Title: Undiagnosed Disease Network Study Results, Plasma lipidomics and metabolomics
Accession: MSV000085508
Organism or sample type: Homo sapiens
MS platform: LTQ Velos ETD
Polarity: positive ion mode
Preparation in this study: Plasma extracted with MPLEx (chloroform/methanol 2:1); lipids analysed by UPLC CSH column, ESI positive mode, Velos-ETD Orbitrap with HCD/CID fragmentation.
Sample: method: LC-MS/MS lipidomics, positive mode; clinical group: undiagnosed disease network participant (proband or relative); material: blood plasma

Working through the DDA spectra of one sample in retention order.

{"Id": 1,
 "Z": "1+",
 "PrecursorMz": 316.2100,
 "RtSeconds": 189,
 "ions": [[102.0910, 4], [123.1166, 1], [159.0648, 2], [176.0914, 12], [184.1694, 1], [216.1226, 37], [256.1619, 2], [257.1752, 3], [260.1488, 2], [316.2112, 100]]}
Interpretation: C16H30NO5+; most likely C16H29NO5 as [M+H]+. No structure assigned. Confidence 0.77.
Candidates for C16H29NO5 [M+H]+, with the chance of each: COC(=O)CCC(=O)OCCN1C(C)(C)CC(O)CC1(C)C, p=37%; C=C(CC(=O)OC)OOCCN1C(C)(C)CC(O)CC1(C)C, p=17%; other, p=46%
Peaks: 316.2112 = C16H30NO5+ precursor; 260.1488 = C12H22NO5+ loss of C4H8; 257.1752 = C14H25O4+ loss of C2H5NO; 216.1226 = C10H18NO4+; 176.0914 = C7H14NO4+; 159.0648 = C7H11O4+; 102.0910 = C5H12NO+

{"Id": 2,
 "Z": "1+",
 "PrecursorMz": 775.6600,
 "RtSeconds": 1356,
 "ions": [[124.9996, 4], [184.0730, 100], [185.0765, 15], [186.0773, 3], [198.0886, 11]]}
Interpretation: Lipid: SM 39:0;O2 (C44H91N2O6P, [M+H]+).
Peaks: 198.0886 = C6H17NO4P+; 184.0730 = C5H15NO4P+

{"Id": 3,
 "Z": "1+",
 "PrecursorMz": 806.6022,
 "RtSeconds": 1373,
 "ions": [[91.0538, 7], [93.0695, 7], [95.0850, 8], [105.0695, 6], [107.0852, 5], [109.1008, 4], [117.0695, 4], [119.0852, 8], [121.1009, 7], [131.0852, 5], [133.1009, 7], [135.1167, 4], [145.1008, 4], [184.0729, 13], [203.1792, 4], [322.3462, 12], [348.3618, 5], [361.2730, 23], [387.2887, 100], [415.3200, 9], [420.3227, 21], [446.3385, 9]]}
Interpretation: The ion is C47H85NO7P+. Confidence 0.99.
Peaks: 446.3385 = C24H49NO4P+; 420.3227 = C22H47NO4P+; 415.3200 = C27H43O3+; 387.2887 = C25H39O3+; 361.2730 = C23H37O3+; 348.3618 = C24H46N+; 322.3462 = C22H44N+; 203.1792 = C15H23+; 184.0729 = C5H15NO4P+; 133.1009 = C10H13+; 131.0852 = C10H11+; 121.1009 = C9H13+; 119.0852 = C9H11+; 117.0695 = C9H9+; 107.0852 = C8H11+; 105.0695 = C8H9+; 95.0850 = C7H11+; 93.0695 = C7H9+; 91.0538 = C7H7+

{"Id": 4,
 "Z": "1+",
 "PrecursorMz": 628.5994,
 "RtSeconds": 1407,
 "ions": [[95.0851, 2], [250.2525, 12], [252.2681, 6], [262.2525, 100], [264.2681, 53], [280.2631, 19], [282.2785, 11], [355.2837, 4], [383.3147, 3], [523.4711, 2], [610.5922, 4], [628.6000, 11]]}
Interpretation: The ion is C42H78NO2+. Confidence 0.99.
Peaks: 628.6000 = C42H78NO2+ precursor; 282.2785 = C18H36NO+; 280.2631 = C18H34NO+; 264.2681 = C18H34N+; 262.2525 = C18H32N+; 252.2681 = C17H34N+; 250.2525 = C17H32N+

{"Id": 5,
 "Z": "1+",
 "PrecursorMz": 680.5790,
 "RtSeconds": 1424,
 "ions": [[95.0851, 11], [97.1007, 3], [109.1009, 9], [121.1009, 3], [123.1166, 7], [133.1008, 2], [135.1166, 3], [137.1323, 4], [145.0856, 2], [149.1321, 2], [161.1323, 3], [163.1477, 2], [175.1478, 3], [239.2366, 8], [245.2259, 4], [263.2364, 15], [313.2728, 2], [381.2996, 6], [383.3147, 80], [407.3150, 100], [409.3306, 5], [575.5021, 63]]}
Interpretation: C41H78NO6+; most likely C41H74O6 as [M+NH4]+. No structure assigned. Confidence 0.97.
Peaks: 575.5021 = C37H67O4+; 409.3306 = C25H45O4+; 407.3150 = C25H43O4+; 383.3147 = C23H43O4+; 381.2996 = C23H41O4+; 263.2364 = C18H31O+; 245.2259 = C18H29+; 239.2366 = C16H31O+; 137.1323 = C10H17+; 123.1166 = C9H15+; 109.1009 = C8H13+; 95.0851 = C7H11+

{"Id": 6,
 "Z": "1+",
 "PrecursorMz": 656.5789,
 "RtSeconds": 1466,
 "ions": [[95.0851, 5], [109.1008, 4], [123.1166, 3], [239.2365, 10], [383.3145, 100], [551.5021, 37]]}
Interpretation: C39H78NO6+; most likely C39H74O6 as [M+NH4]+. No structure assigned. Confidence 0.99.
Peaks: 551.5021 = C35H67O4+; 383.3145 = C23H43O4+; 239.2365 = C16H31O+; 109.1008 = C8H13+; 95.0851 = C7H11+

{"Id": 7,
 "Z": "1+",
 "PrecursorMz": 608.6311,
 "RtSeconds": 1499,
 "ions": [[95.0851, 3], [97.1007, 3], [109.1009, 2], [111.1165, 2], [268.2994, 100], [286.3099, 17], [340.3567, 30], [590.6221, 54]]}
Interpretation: C40H82NO2+; most likely C40H81NO2 as [M+H]+. No structure assigned. Likely class: Fatty Acyls. Confidence 1.00.
Candidates for C40H81NO2 [M+H]+, with the chance of each: N-[(2S,3R)-3-hydroxyoctadecan-2-yl]docosanamide, CCCCCCCCCCCCCCCCCCCCCC(=O)NC(C)C(O)CCCCCCCCCCCCCCC, p=30%; CCCCCCCCCCCCCCCCCCCCCC(=O)NC(CO)CCCCCCCCCCCCCCCC (in silico), p=5%; other, p=65%
Peaks: 590.6221 = C40H80NO+ loss of H2O; 340.3567 = C22H46NO+; 286.3099 = C18H40NO+; 268.2994 = C18H38N+

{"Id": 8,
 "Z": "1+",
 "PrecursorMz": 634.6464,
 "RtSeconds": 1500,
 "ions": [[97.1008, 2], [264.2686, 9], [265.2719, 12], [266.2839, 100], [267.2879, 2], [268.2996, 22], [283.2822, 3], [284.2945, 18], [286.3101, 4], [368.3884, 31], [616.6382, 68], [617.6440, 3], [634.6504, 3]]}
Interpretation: The ion is C42H84NO2+. Confidence 1.00.
Peaks: 634.6504 = C42H84NO2+ precursor; 616.6382 = C42H82NO+ loss of H2O; 368.3884 = C24H50NO+; 284.2945 = C18H38NO+; 268.2996 = C18H38N+; 266.2839 = C18H36N+; 264.2686 = C18H34N+

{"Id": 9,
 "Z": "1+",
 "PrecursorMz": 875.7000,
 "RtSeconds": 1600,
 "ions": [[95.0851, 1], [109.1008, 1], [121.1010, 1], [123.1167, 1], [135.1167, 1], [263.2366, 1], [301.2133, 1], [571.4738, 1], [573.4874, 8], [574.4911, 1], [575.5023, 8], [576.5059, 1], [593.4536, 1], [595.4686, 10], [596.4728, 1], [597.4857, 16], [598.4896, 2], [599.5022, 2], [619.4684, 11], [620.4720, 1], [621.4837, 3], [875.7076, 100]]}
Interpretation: C55H96NaO6+; most likely C55H96O6 as [M+Na]+. No structure assigned. Confidence 0.98.
Peaks: 875.7076 = C55H96NaO6+ precursor; 619.4684 = C39H64NaO4+; 575.5023 = C37H67O4+; 573.4874 = C37H65O4+; 301.2133 = C18H30NaO2+; 263.2366 = C18H31O+; 135.1167 = C10H15+; 123.1167 = C9H15+; 121.1010 = C9H13+; 109.1008 = C8H13+; 95.0851 = C7H11+

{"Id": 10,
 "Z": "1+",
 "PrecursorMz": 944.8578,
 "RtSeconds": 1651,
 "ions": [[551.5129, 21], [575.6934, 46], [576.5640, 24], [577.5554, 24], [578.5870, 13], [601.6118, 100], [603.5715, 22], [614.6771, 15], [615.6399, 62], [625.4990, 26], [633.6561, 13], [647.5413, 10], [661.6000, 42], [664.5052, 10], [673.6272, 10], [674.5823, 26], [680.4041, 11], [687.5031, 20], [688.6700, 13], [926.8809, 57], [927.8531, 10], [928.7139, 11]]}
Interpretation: The ion is C60H114NO6+. Confidence 0.96.
Peaks: 674.5823 = C43H78O5+•; 661.6000 = C42H79NO4+•; 615.6399 = C43H83O+; 603.5715 = C40H75O3+; 578.5870 = C38H76NO2+; 577.5554 = C38H73O3+

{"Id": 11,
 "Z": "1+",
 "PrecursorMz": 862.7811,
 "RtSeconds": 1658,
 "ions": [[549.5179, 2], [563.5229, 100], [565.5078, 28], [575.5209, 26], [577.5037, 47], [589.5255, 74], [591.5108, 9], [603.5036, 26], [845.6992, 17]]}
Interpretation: The ion is C54H104NO6+. Confidence 1.00.
Peaks: 577.5037 = C36H67NO4+•; 575.5209 = C34H71O6+
